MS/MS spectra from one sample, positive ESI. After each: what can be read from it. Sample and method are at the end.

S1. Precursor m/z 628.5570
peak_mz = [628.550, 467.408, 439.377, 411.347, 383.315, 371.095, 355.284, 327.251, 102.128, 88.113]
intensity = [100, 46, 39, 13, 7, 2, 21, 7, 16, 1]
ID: Ion formula C37H74NO6+; adduct and structure open. Likely class: Glycerolipids. Retention 985 s.
Peaks: 327.251 = C19H35O4+; 355.284 = C21H39O4+; 383.315 = C23H43O4+; 411.347 = C25H47O4+; 439.377 = C27H51O4+; 467.408 = C29H55O4+; 628.550 = precursor

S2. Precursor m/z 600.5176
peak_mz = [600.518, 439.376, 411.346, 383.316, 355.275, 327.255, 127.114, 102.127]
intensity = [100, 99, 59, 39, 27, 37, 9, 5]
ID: Ion formula C35H70NO6+; adduct and structure open. Likely class: Glycerolipids. Retention 1093 s.
Peaks: 327.255 = C19H35O4+; 383.316 = C23H43O4+; 411.346 = C25H47O4+; 439.376 = C27H51O4+; 600.518 = precursor

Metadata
Sample origin: Homo sapiens
Study design: Human vitreous was collected during surgery from patients with different eye diseases and profiled for amino acids and lipids. The design compares diagnosis groups: epiretinal membrane, proliferative diabetic retinopathy and retinal detachment. No treatments were applied.
Method: positive mode
Clinical group: epiretinal membrane
Material: vitreous body
Data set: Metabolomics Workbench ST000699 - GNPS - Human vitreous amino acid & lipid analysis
Keywords: Metabolomics Workbench, ST000699, MS analysis
Repository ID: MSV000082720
